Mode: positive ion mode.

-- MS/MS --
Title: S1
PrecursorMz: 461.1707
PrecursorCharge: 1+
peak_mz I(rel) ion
70.065 5 C4H8N+
84.044 41 C4H6NO+
86.096 5 C5H12N+
90.055 18 C3H8NO2+
102.055 54 C4H8NO2+
104.053 7 C4H10NS+
110.071 7 C5H8N3+
122.060 8 C7H8NO+
155.082 7 C7H11N2O2+
167.082 100 C8H11N2O2+
201.087 96 C8H13N2O4+
215.085 33
219.098 26 C8H15N2O5+
243.080 57
344.128 15 C14H22N3O5S+
372.122 49 C15H22N3O6S+ (loss of C3H7NO2)
443.159 5 C18H27N4O7S+ (loss of H2O)
461.170 5 C18H29N4O8S+ precursor
Interpretation: Ion C18H29N4O8S+, likely [M+H]+ of C18H28N4O8S; structure open. Confidence 0.96. Retention time: 294 s.
Ranked candidates: 0.17 CSCCC(NC(=O)C1CCC(=O)N1)C(=O)NC(CCC(=O)O)C(=O)NC(C)C(=O)O as [M+H]+ (in silico) | 0.03 CSCCC(NC(=O)C(N)CCC(=O)O)C(=O)NC(CCC(=O)O)C(=O)NC(C)C(=O)O as [M+H-H2O]+ (in silico) | 0.80 other

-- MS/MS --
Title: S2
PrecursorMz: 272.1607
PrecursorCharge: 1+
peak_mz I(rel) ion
70.065 100 C4H8N+
72.081 3
127.087 75 C6H11N2O+
128.071 2
155.081 56 C7H11N2O2+
215.139 24 C10H19N2O3+ (loss of C2H3NO)
226.155 3
254.150 2
255.134 5 C12H19N2O4+ (loss of NH3)
272.160 12 C12H22N3O4+ precursor
Interpretation: Ion formula C12H22N3O4+; adduct and structure open. Class: Polypeptides. Confidence 1.00. Retention time: 273 s.

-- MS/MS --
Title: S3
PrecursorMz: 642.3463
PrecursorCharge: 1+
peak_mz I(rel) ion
84.044 5 C4H6NO+
115.087 14 C5H11N2O+
116.090 3
118.086 3
198.124 6 C9H16N3O2+
199.127 3
226.119 35 C10H16N3O3+
227.122 19
355.161 11 C15H23N4O6+
356.164 12
357.177 3
358.180 4
455.213 3
456.217 6
472.240 39 C20H34N5O8+
473.243 100
526.270 14
625.339 4
Interpretation: Ion C28H48N7O10+, likely [M+H]+ of C28H47N7O10; structure open. Confidence 0.93. Retention time: 305 s.

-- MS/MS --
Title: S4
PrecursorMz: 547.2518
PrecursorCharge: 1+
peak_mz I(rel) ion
84.044 28 C4H6NO+
101.071 41 C4H9N2O+
130.065 44 C9H8N+
132.081 23 C9H10N+
159.092 69 C10H11N2+
170.060 56 C11H8NO+
183.113 22 C9H15N2O2+
228.134 64 C10H18N3O3+
229.118 51 C10H17N2O4+
244.093 23 C9H14N3O5+
246.145 70 C10H20N3O4+
285.087 37 C15H13N2O4+
302.114 28 C15H16N3O4+
361.172 16 C14H25N4O7+
413.146 20 C20H21N4O6+
430.172 68 C20H24N5O6+
530.225 69 C25H32N5O8+ (loss of NH3)
547.252 100 C25H35N6O8+ precursor
Interpretation: Ion C25H35N6O8+, likely [M+H]+ of C25H34N6O8; structure open. Confidence 0.98. Retention time: 272 s.
Ranked candidates for C25H34N6O8 [M+H]+: 0.22 CC(C)C(NC(=O)C(CCC(N)=O)NC(=O)C(CC(=O)O)NC(=O)C(N)Cc1c[nH]c2ccccc12)C(=O)O (in silico) | 0.78 other

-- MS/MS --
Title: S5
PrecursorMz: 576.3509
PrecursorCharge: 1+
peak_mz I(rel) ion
110.071 100 C5H8N3+
111.075 32
116.071 30 C5H10NO2+
178.134 33 C10H16N3+
179.137 25
183.149 50 C10H19N2O+
184.153 35
211.144 62 C11H19N2O2+
212.148 54
223.155 60 C11H19N4O+
224.159 43
251.150 77 C12H19N4O2+
252.154 69
253.156 26
326.208 33 C16H28N3O4+
327.211 62
328.213 48 C18H26N5O+
463.293 42
Interpretation: Ion C28H46N7O6+, likely [M+H]+ of C28H45N7O6; structure open. Class: Polypeptides. Confidence 1.00. Retention time: 307 s.
Ranked candidates for C28H45N7O6 [M+H]+: 0.07 CC(C)CC(NC(=O)C1CCCN1C(=O)C(CC(C)C)NC(=O)C(N)Cc1cnc[nH]1)C(=O)N1CCCC1C(=O)O | 0.03 CC(C)CC(N)C(=O)NC(Cc1cnc[nH]1)C(=O)N1CCCC1C(=O)NC(CC(C)C)C(=O)N1CCCC1C(=O)O (in silico) | 0.90 other

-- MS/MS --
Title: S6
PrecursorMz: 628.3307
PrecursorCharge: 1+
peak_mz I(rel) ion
127.087 8 C6H11N2O+
155.082 15 C7H11N2O2+
156.085 4
186.124 7 C8H16N3O2+
187.071 4 C7H11N2O4+
187.127 3
197.129 3
243.134 8 C11H19N2O4+
244.137 5
256.129 3
284.124 21 C12H18N3O5+
285.128 16 C21H17O+
302.135 3
318.166 3
398.212 4
415.219 54 C18H31N4O7+
416.222 100
498.239 3
Interpretation: Ion C27H46N7O10+, likely [M+H]+ of C27H45N7O10; structure open. Confidence 0.96. Retention time: 287 s.
Ranked candidates for C27H45N7O10 [M+H]+: 0.08 CCC(C)C(NC(=O)C(CCC(=O)O)NC(=O)CNC(=O)C1CCCN1C(=O)C(NC(=O)C(N)CC(N)=O)C(C)C)C(=O)O (in silico) | 0.03 CC(C)CC(NC(=O)C(CCC(=O)O)NC(=O)CNC(=O)C1CCCN1C(=O)C(NC(=O)C(N)CC(N)=O)C(C)C)C(=O)O (in silico) | 0.89 other

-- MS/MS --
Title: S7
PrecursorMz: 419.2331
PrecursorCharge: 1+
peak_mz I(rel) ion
70.065 4
71.085 4 C5H11+
72.081 4
86.096 21 C5H12N+
104.053 18 C4H10NS+
118.086 3
124.112 5 C8H14N+
129.102 6 C6H13N2O+
171.113 2
172.115 40 C9H18NS+
175.108 11 C7H15N2O3+
217.137 100 C10H21N2OS+
245.132 54 C11H21N2O2S+
288.192 7 C13H26N3O4+
298.176 3
302.153 7 C13H24N3O3S+
401.222 3
419.232 14 C18H35N4O5S+ precursor
Interpretation: Ion C18H35N4O5S+, likely [M+H]+ of C18H34N4O5S; structure open. Confidence 1.00. Retention time: 317 s.
Ranked candidates for C18H34N4O5S [M+H]+: 0.07 CSCCC(N)C(=O)NC(CC(C)C)C(=O)NCC(=O)NC(C(=O)O)C(C)C (in silico) | 0.05 CCC(C)C(NC(=O)C(N)CCSC)C(=O)NCC(=O)NC(C(=O)O)C(C)C (in silico) | 0.88 other

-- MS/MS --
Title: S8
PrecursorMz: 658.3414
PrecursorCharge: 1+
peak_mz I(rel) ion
86.096 6 C5H12N+
155.118 8 C8H15N2O+
173.128 5 C8H17N2O2+
183.113 9 C9H15N2O2+
244.129 6 C10H18N3O4+
245.113 100 C10H17N2O5+
252.134 10 C12H18N3O3+
282.181 8 C14H24N3O3+
283.140 17 C12H19N4O4+
297.156 15 C13H21N4O4+
301.151 7 C12H21N4O5+
328.223 6 C16H30N3O4+
351.203 16 C17H27N4O4+
368.229 11 C17H30N5O4+
386.240 17 C17H32N5O5+
396.224 40 C18H30N5O5+
414.235 74 C18H32N5O6+
658.340 30 C28H48N7O11+ precursor
Interpretation: Ion C28H48N7O11+, likely [M+H]+ of C28H47N7O11; structure open. Confidence 0.97. Retention time: 318 s.

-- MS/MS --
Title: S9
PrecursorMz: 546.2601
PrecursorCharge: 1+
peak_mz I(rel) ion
86.096 41 C5H12N+
104.053 39 C4H10NS+
153.102 13 C8H13N2O+
181.097 24 C9H13N2O2+
189.124 20 C8H17N2O3+
199.108 13 C9H15N2O3+
207.100 10
209.092 21 C10H13N2O3+
217.137 55 C10H21N2OS+
245.132 20
320.164 24
340.133 100 C15H22N3O4S+
358.143 13 C15H24N3O5S+
425.222 78 C20H33N4O4S+
453.217 54 C21H33N4O5S+ (loss of C2H7NO3)
471.228 19 C21H35N4O6S+ (loss of C2H5NO2)
528.249 21 C23H38N5O7S+ (loss of H2O)
546.260 91 C23H40N5O8S+ precursor
Interpretation: Ion C23H40N5O8S+, likely [M+H]+ of C23H39N5O8S; structure open. Confidence 0.99. Retention time: 278 s.
Ranked candidates for C23H39N5O8S [M+H]+: 0.12 CSCCC(NC(=O)C1CCCN1C(=O)C(N)CCC(=O)O)C(=O)NC(CC(C)C)C(=O)NCC(=O)O (in silico) | 0.04 CCC(C)C(NC(=O)C(CCSC)NC(=O)C1CCCN1C(=O)C(N)CCC(=O)O)C(=O)NCC(=O)O (in silico) | 0.84 other

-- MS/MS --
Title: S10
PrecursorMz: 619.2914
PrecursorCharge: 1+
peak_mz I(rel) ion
120.081 3
130.050 4 C5H8NO3+
147.076 10 C5H11N2O3+
195.113 2
227.103 2
244.129 27 C10H18N3O4+
251.121 5 C13H19N2OS+
279.116 4
341.182 100 C15H25N4O5+
357.214 4 C16H29N4O5+
376.169 3
619.292 6 C29H43N6O7S+ precursor
Interpretation: Ion C29H43N6O7S+, likely [M+H]+ of C29H42N6O7S; structure open. Confidence 0.98. Retention time: 295 s.
Ranked candidates for C29H42N6O7S [M+H]+: 0.22 CSCCC(N)C(=O)NC(Cc1ccccc1)C(=O)N1CCCC1C(=O)N1CCCC1C(=O)NC(CCC(N)=O)C(=O)O (in silico) | 0.78 other

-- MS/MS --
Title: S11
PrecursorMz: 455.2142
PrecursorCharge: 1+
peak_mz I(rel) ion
70.065 54 C4H8N+
71.068 12
84.044 12 C4H6NO+
85.048 3
102.055 2
169.134 5 C9H17N2O+
170.137 4
195.076 3
215.139 100 C10H19N2O3+
216.143 90
241.082 2
339.138 5
410.212 3
Interpretation: Ion C20H31N4O8+, likely [M+H]+ of C20H30N4O8; structure open. Class: Polypeptides. Confidence 0.96. Retention time: 306 s.
Ranked candidates: 0.14 CC(C)C(NC(=O)C1CCCN1C(=O)C(CCC(=O)O)NC(=O)C1CCC(=O)N1)C(=O)O as [M+H]+ (in silico) | 0.06 CC(C)C(NC(=O)C1CCCN1C(=O)C(CCC(=O)O)NC(=O)C(N)CCC(=O)O)C(=O)O as [M+H-H2O]+ (in silico) | 0.80 other

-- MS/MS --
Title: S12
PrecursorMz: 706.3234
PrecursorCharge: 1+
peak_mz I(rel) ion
115.087 3
216.099 5 C9H10N7+
217.083 4
226.120 6
234.110 3
251.123 4
279.118 3
323.173 4
331.163 15
341.184 2
428.182 3
428.193 4
428.217 100
706.327 18 C32H48N7O9S+ precursor
Interpretation: Ion C32H48N7O9S+, likely [M+H]+ of C32H47N7O9S; structure open. Confidence 0.93. Retention time: 286 s.
Ranked candidates for C32H47N7O9S [M+H]+: 0.19 CSCCC(N)C(=O)NC(Cc1ccccc1)C(=O)N1CCCC1C(=O)N1CCCC1C(=O)NC(CCC(N)=O)C(=O)NC(CO)C(=O)O (in silico) | 0.81 other

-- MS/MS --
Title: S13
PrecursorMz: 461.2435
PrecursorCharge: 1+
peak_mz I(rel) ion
70.065 29 C4H8N+
101.071 3
110.071 7 C5H8N3+
157.097 12 C7H13N2O2+
205.100 8
223.155 3
229.155 100 C11H21N2O3+
233.095 4
251.150 6 C12H19N4O2+
Interpretation: Ion formula C20H37N4O6S+; adduct and structure open. Confidence 1.00. Retention time: 313 s.

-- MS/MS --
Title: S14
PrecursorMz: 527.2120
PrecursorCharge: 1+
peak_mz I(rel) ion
72.081 30 C4H10N+
84.044 11 C4H6NO+
86.096 12 C5H12N+
102.055 9 C4H8NO2+
155.118 12 C8H15N2O+
173.129 11 C8H17N2O2+
183.113 13 C9H15N2O2+
201.123 91 C9H17N2O3+
229.118 24 C10H17N2O4+
266.150 20 C13H20N3O3+
298.140 10 C13H20N3O5+
299.100 26 C9H20N2O7P+
312.156 37 C14H22N3O5+
330.166 10 C14H24N3O6+
396.117 12 C13H23N3O9P+
411.224 13 C17H36N2O7P+
429.235 67 C19H33N4O7+ (loss of H3PO4)
527.212 100 C19H36N4O11P+ precursor
Interpretation: Ion C19H36N4O11P+, likely [M+H]+ of C19H35N4O11P; structure open. Confidence 1.00. Retention time: 295 s.

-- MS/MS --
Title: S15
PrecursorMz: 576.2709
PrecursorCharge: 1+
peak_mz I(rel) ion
86.096 12 C5H12N+
95.060 5 C5H7N2+
110.071 83 C5H8N3+
116.071 26 C5H10NO2+
138.066 5 C6H8N3O+
178.134 37 C10H16N3+
183.149 72 C10H19N2O+
206.129 5 C11H16N3O+
211.144 90 C11H19N2O2+
223.155 75 C11H19N4O+
229.155 6 C11H21N2O3+
251.150 100 C12H19N4O2+
326.207 76 C16H28N3O4+
330.202 34 C15H28N3O5+
344.128 6 C14H22N3O5S+
439.292 7 C22H39N4O5+
457.211 6 C20H33N4O6S+
461.287 35
Interpretation: Ion C24H42N5O9S+, likely [M+H]+ of C24H41N5O9S; structure open. Confidence 0.92. Retention time: 313 s.

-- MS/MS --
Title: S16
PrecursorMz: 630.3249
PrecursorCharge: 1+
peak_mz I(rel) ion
84.044 2
84.081 5 C5H10N+
120.081 4 C8H10N+
129.102 8 C6H13N2O+
130.050 6 C5H8NO3+
147.076 13 C5H11N2O3+
222.124 3 C11H16N3O2+
227.103 4 C10H15N2O4+
240.134 3 C11H18N3O3+
244.129 60 C10H18N3O4+
245.128 2
337.187 2
369.192 5 C20H25N4O3+
387.203 4 C20H27N4O4+
391.198 8 C19H27N4O5+
456.260 2
484.255 2
630.324 100 C30H44N7O8+ precursor
Interpretation: Ion C30H44N7O8+, likely [M+H]+ of C30H43N7O8; structure open. Confidence 0.97. Retention time: 263 s.
Ranked candidates for C30H43N7O8 [M+H]+: 0.23 NCCCCC(NC(=O)C1CCC(=O)N1)C(=O)NC(Cc1ccccc1)C(=O)N1CCCC1C(=O)NC(CCC(N)=O)C(=O)O (in silico) | 0.77 other

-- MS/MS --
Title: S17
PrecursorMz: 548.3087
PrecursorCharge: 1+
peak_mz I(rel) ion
72.081 2
86.096 3
136.076 14 C8H10NO+
183.149 25 C10H19N2O+
189.123 5 C8H17N2O3+
211.144 23 C11H19N2O2+
225.098 3
235.144 7 C13H19N2O2+
263.139 4
286.176 100 C13H24N3O4+
320.160 8 C16H22N3O4+
338.182 3
473.275 2
548.311 5 C27H42N5O7+ precursor
Interpretation: Ion C27H42N5O7+, likely [M+H]+ of C27H41N5O7; structure open. Class: Polypeptides. Confidence 1.00. Retention time: 312 s.
Ranked candidates for C27H41N5O7 [M+H]+: 0.06 CC(C)CC(NC(=O)C1CCCN1C(=O)C(NC(=O)C(N)Cc1ccc(O)cc1)C(C)C)C(=O)NCC(=O)O (in silico) | 0.05 CCC(C)C(NC(=O)C1CCCN1C(=O)C(NC(=O)C(N)Cc1ccc(O)cc1)C(C)C)C(=O)NCC(=O)O (in silico) | 0.89 other

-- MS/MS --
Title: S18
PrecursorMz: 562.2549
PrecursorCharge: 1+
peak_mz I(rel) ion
86.096 9 C5H12N+
171.076 14 C7H11N2O3+
172.080 5
183.149 52 C10H19N2O+
184.153 33
211.144 36 C11H19N2O2+
212.148 25 C12H22NS+
219.080 12
219.134 5 C9H19N2O4+
220.083 6
247.075 12
248.078 7 C10H10N5O3+
316.187 73 C14H26N3O5+
317.190 100 C15H29N2O3S+
344.128 10 C14H22N3O5S+
345.131 15
430.220 9
458.214 19 C20H32N3O9+
Interpretation: Ion C23H40N5O9S+, likely [M+H]+ of C23H39N5O9S; structure open. Confidence 0.99. Retention time: 300 s.

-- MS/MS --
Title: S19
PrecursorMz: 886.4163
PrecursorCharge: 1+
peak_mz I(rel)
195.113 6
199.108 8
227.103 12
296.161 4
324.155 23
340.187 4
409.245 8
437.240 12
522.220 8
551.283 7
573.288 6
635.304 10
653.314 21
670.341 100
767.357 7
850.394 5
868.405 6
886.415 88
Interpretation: Unassigned. Retention time: 276 s.

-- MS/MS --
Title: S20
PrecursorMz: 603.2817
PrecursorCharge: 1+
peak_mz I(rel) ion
84.044 2
86.096 5 C5H12N+
130.050 9 C5H8NO3+
147.076 26 C5H11N2O3+
171.077 8 C7H11N2O3+
183.149 34 C10H19N2O+
211.144 22 C11H19N2O2+
219.080 8
247.075 10
260.160 8 C11H22N3O4+
344.128 14 C14H22N3O5S+
357.213 100 C16H29N4O5+
429.217 5 C19H33N4O5S+
457.212 14 C20H33N4O6S+
603.281 12 C25H43N6O9S+ precursor
Interpretation: Ion C25H43N6O9S+, likely [M+H]+ of C25H42N6O9S; structure open. Confidence 1.00. Retention time: 299 s.
Ranked candidates for C25H42N6O9S [M+H]+: 0.07 CSCCC(NC(=O)C(N)CC(=O)O)C(=O)N1CCCC1C(=O)NC(CC(C)C)C(=O)NC(CCC(N)=O)C(=O)O (in silico) | 0.04 CCC(C)C(NC(=O)C1CCCN1C(=O)C(CCSC)NC(=O)C(N)CC(=O)O)C(=O)NC(CCC(N)=O)C(=O)O (in silico) | 0.89 other

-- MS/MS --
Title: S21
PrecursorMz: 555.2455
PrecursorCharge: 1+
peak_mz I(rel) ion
120.081 12 C8H10N+
121.084 5
136.076 13 C8H10NO+
137.079 5
245.113 100 C10H17N2O5+
246.117 51
283.144 4 C17H19N2O2+
284.148 5
312.142 2
Interpretation: Ion formula C28H35N4O8+; adduct and structure open. Confidence 1.00. Retention time: 281 s.

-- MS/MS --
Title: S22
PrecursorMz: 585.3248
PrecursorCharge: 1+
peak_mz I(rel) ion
84.044 8 C4H6NO+
86.096 22 C5H12N+
101.071 9 C4H9N2O+
115.087 6 C5H11N2O+
131.118 8 C6H15N2O+
199.108 14 C9H15N2O3+
200.111 7
226.119 17 C10H16N3O3+
227.103 28 C10H15N2O4+
227.122 9
228.106 17
229.118 9 C10H17N2O4+
242.150 10 C11H20N3O3+
340.206 7
344.182 82 C15H26N3O6+
345.185 100
439.275 7
487.259 13
Interpretation: Ion C26H45N6O9+, likely [M+H]+ of C26H44N6O9; structure open. Confidence 1.00. Retention time: 274 s.

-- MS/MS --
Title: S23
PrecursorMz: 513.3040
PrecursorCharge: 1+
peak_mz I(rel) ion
70.065 21 C4H8N+
72.081 13 C4H10N+
99.055 4 C4H7N2O+
113.071 3
141.066 6 C6H9N2O2+
158.092 13 C6H12N3O2+
180.113 3
186.087 15 C7H12N3O3+
226.119 7 C10H16N3O3+
229.155 100 C11H21N2O3+
257.161 5 C11H21N4O3+
267.145 3
268.129 6 C12H18N3O4+
285.156 36 C12H21N4O4+
328.223 2
Interpretation: Ion C23H41N6O7+, likely [M+H]+ of C23H40N6O7; structure open. Confidence 0.93. Retention time: 308 s.
Ranked candidates for C23H40N6O7 [M+H]+: 0.10 CCC(C)C(NC(=O)C1CCCN1C(=O)C(NC(=O)C(C)NC(=O)C(N)CC(N)=O)C(C)C)C(=O)O (in silico) | 0.04 CC(C)CC(NC(=O)C1CCCN1C(=O)C(NC(=O)C(C)NC(=O)C(N)CC(N)=O)C(C)C)C(=O)O (in silico) | 0.86 other

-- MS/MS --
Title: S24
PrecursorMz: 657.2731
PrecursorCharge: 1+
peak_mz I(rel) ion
148.060 3
157.097 9 C7H13N2O2+
167.082 2
185.092 16 C8H13N2O3+
235.092 11 C8H15N2O6+
245.113 3
314.135 8 C13H20N3O6+
332.145 100 C13H22N3O7+
423.187 2
510.219 5
639.262 3
657.272 3 C27H41N6O13+ precursor
Interpretation: Ion C27H41N6O13+, likely [M+H]+ of C27H40N6O13; structure open. Confidence 0.94. Retention time: 306 s.
Ranked candidates for C27H40N6O13 [M+H]+: 0.22 CC(C)C(NC(=O)C(CC(=O)O)NC(=O)C1CCC(=O)N1)C(=O)N1CCCC1C(=O)NC(CO)C(=O)NC(CCC(=O)O)C(=O)O (in silico) | 0.78 other

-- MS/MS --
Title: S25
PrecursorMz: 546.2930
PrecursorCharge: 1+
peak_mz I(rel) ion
72.081 4
116.071 12 C5H10NO2+
136.076 14 C8H10NO+
143.118 7 C7H15N2O+
171.113 3
233.128 64 C13H17N2O2+
261.123 68 C14H17N2O3+
268.165 7 C13H22N3O3+
279.134 9 C14H19N2O4+
376.187 100 C19H26N3O5+
403.234 5 C21H31N4O4+
431.229 13 C22H31N4O5+
546.293 11 C27H40N5O7+ precursor
Interpretation: Ion C27H40N5O7+, likely [M+H]+ of C27H39N5O7; structure open. Confidence 0.98. Retention time: 294 s.
Ranked candidates for C27H39N5O7 [M+H]+: 0.09 CC(N)C(=O)NC(C(=O)N1CCCC1C(=O)NC(Cc1ccc(O)cc1)C(=O)N1CCCC1C(=O)O)C(C)C | 0.03 CCC(C)C(NC(=O)CN)C(=O)N1CCCC1C(=O)NC(Cc1ccc(O)cc1)C(=O)N1CCCC1C(=O)O (in silico) | 0.88 other

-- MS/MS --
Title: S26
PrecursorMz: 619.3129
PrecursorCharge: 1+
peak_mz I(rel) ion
86.096 5 C5H12N+
104.053 11 C4H10NS+
130.050 4
130.086 5 C6H12NO2+
147.076 9 C5H11N2O3+
183.149 20 C10H19N2O+
185.092 8 C8H13N2O3+
189.124 5 C8H17N2O3+
211.144 18 C11H19N2O2+
244.129 26 C10H18N3O4+
251.122 6 C13H19N2OS+
279.116 4
286.176 95 C13H24N3O4+
316.133 5
341.183 100 C15H25N4O5+
417.218 16
544.282 7
619.314 25 C26H47N6O9S+ precursor
Interpretation: Ion C26H47N6O9S+, likely [M+H]+ of C26H46N6O9S; structure open. Confidence 0.91. Retention time: 317 s.

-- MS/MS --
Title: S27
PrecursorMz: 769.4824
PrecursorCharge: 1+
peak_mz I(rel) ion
86.096 3
127.087 11 C6H11N2O+
128.090 2
155.082 8 C7H11N2O2+
169.134 5 C9H17N2O+
215.139 100 C10H19N2O3+
216.142 33
268.165 3
272.160 17 C12H22N3O4+
273.164 9
339.239 3
385.245 98 C18H33N4O5+
386.248 92 C27H32NO+
Interpretation: Ion formula C36H65N8O10+; adduct and structure open. Confidence 0.99. Retention time: 271 s.

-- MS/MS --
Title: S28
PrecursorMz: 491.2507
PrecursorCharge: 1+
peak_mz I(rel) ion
70.065 49 C4H8N+
71.068 10
72.081 11 C4H10N+
73.084 2
84.044 2
102.055 3
120.081 3
166.086 3
201.123 8 C9H17N2O3+
202.127 4
229.118 5 C10H17N2O4+
230.122 3
263.139 79 C14H19N2O3+
264.142 100
Interpretation: Ion formula C24H35N4O7+; adduct and structure open. Confidence 1.00. Retention time: 319 s.

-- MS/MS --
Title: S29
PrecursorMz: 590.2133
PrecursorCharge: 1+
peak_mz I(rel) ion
84.044 27 C4H6NO+
102.055 51 C4H8NO2+
130.050 13 C5H8NO3+
148.060 36
155.081 8 C7H11N2O2+
167.082 65 C8H11N2O2+
183.076 8 C8H11N2O3+
201.087 33 C8H13N2O4+
215.085 25
219.098 59 C8H15N2O5+
243.080 51
330.130 10 C13H20N3O7+
344.128 11
348.140 13 C13H22N3O8+
372.122 87 C15H22N3O6S+
415.165 9 C17H27N4O6S+
443.159 100 C18H27N4O7S+
590.213 20 C23H36N5O11S+ precursor
Interpretation: Ion C23H36N5O11S+, likely [M+H]+ of C23H35N5O11S; structure open. Confidence 0.99. Retention time: 294 s.
Ranked candidates for C23H35N5O11S [M+H]+: 0.23 CSCCC(NC(=O)C1CCC(=O)N1)C(=O)NC(CCC(=O)O)C(=O)NC(C)C(=O)NC(CCC(=O)O)C(=O)O (in silico) | 0.77 other

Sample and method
Source: Escherichia coli
Acquired on: Orbitrap Fusion Lumos
Preparation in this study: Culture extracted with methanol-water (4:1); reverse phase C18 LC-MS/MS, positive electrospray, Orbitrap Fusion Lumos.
Material: bacterial culture
Bile acid set: conjugated (TG)
Method: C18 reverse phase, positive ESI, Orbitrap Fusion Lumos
Extract: methanol-water (4:1)
Treatment: taurocholic acid and glycocholic acid
Genotype: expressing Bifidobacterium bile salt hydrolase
Strain: BL21(DE3)
Project: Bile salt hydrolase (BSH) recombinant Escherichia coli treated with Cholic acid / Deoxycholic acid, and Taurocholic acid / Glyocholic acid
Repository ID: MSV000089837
